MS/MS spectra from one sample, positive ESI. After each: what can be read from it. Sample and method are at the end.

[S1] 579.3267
strong (>30%): 70.0656 [C4H8N+] 72.0811 [C4H10N+] 86.0967 [C5H12N+] 110.0715 [C5H8N3+] 207.0882 [C9H11N4O2+] 252.1093 333.1665 351.1777 [C15H23N6O4+]
medium (5-30%): 84.0447 [C4H6NO+] 84.0809 [C5H10N+] 104.0532 120.0809 [C8H10N+] 129.1023 186.1237 [C8H16N3O2+] 203.1025 [C8H15N2O4+] 224.1144 [C9H14N5O2+] 229.1552 [C11H21N2O3+] 234.0995 [C10H12N5O2+] 235.0827 288.1455
weak (<5%): 113.0718 [C5H9N2O+] 116.0703 [C5H10NO2+] 127.0868 [C6H11N2O+] 130.0500 [C5H8NO3+] 325.2544 333.2639 [C18H37O5+] 389.4808
Annotation: Ion C26H43N8O7+, likely [M+H]+ of C26H42N8O7; structure open. Retention 124 s.

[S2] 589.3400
strong (>30%): 70.0655 [C4H8N+] 72.0811 [C4H10N+] 84.0810 [C5H10N+] 86.0966 [C5H12N+] 129.1025 147.1130 [C6H15N2O2+] 187.1444 [C9H19N2O2+] 215.1396 [C10H19N2O3+] 244.1659 [C11H22N3O3+]
medium (5-30%): 56.0501 [C3H6N+] 74.0604 [C3H8NO+] 84.0446 [C4H6NO+] 101.0712 [C4H9N2O+] 102.0552 [C4H8NO2+] 104.0530 [C4H10NS+] 110.0712 [C5H8N3+] 118.0866 [C5H12NO2+] 130.0863 [C6H12NO2+] 159.1130 [C7H15N2O2+] 183.1137 [C9H15N2O2+] 200.1394 [C9H18N3O2+] 201.1237 [C9H17N2O3+] 211.1073 [C10H15N2O3+] 226.1557 [C11H20N3O2+] 228.1345 [C10H18N3O3+] 229.1189 [C10H17N2O4+] 375.2073 [C16H31N4O4S+] 589.3429 [precursor]
Annotation: Ion C26H49N6O7S+, likely [M+H]+ of C26H48N6O7S; structure open. Likely class: Polypeptides. Retention 143 s.

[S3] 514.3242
strong (>30%): 70.0655 [C4H8N+] 86.0966 [C5H12N+] 187.1080 [C8H15N2O3+]
medium (5-30%): 72.0812 [C4H10N+] 74.0606 [C3H8NO+] 84.0446 [C4H6NO+] 84.0809 [C5H10N+] 102.0553 [C4H8NO2+] 110.0714 [C5H8N3+] 129.1023 136.0758 [C8H10NO+] 171.1134 [C8H15N2O2+] 175.1192 [C6H15N4O2+] 183.1501 [C10H19N2O+] 199.1083 [C9H15N2O3+] 199.1806 [C11H23N2O+] 217.1181 [C9H17N2O4+] 227.1755 [C12H23N2O2+] 244.1294 [C10H18N3O4+] 288.1557 [C12H22N3O5+]
weak (<5%): 116.0706 [C5H10NO2+] 120.0811 [C8H10N+]
Annotation: Ion C24H44N5O7+, likely [M+H]+ of C24H43N5O7; structure open. Likely class: Polypeptides. Retention 148 s.

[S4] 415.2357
strong (>30%): 70.0655 [C4H8N+] 86.0967 [C5H12N+]
medium (5-30%): 72.0811 [C4H10N+] 84.0446 [C4H6NO+] 84.0811 [C5H10N+] 110.0716 [C5H8N3+] 120.0809 [C8H10N+] 125.0711 [C6H9N2O+] 129.1023 130.0653 [C9H8N+] 143.1183 [C7H15N2O+] 159.0922 [C10H11N2+] 170.0605 [C11H8NO+] 171.1129 [C8H15N2O2+] 199.1808 [C11H23N2O+] 229.1554 [C11H21N2O3+] 245.1870 [C12H25N2O3+] 256.1455 [C15H18N3O+] 284.1390 [C16H18N3O2+] 301.1555 [C17H21N2O3+]
weak (<5%): 132.1019 [C6H14NO2+] 141.1028 [C7H13N2O+] 398.2073 [C22H28N3O4+]
Annotation: Ion C22H31N4O4+, likely [M+H]+ of C22H30N4O4; structure open. Retention 196 s.
Candidates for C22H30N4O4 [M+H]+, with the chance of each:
  CCC(C)C(NC(=O)C1CCCN1C(=O)C(N)Cc1c[nH]c2ccccc12)C(=O)O 0.49
  CC(C)CC(NC(=O)C1CCCN1C(=O)C(N)Cc1c[nH]c2ccccc12)C(=O)O 0.05
  none of these 0.46

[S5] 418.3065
strong (>30%): 110.0714 [C5H8N3+] 156.0769 [C6H10N3O2+]
medium (5-30%): 418.3049 [precursor]
Annotation: Ion C24H40N3O3+, likely [M+H]+ of C24H39N3O3; structure open. Likely class: Carboxylic acids and derivatives. Retention 341 s.

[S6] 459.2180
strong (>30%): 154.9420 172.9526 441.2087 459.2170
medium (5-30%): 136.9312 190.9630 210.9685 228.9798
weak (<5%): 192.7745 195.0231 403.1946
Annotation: No confident match or formula. Retention 392 s.

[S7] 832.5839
strong (>30%): 86.0967 [C5H12N+] 146.9823 [C2H5NaO4P+] 184.0741
medium (5-30%): 54.9855 79.0548 [C6H7+] 81.0705 [C6H9+] 85.1012 [C6H13+] 95.0294 315.9485 442.3237 499.4832 649.5157 660.8767
Annotation: [M+Na]+ of PC 38:4, C46H84NO8P. This ion alone may not settle the call. Retention 447 s.

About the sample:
Sample origin: Mus musculus
Acquired on: Q Exactive
Material: ileum
Method: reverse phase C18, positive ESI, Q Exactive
Extract: methanol-water (1:1)
Project: ABX 3D Mouse Plates 1-16
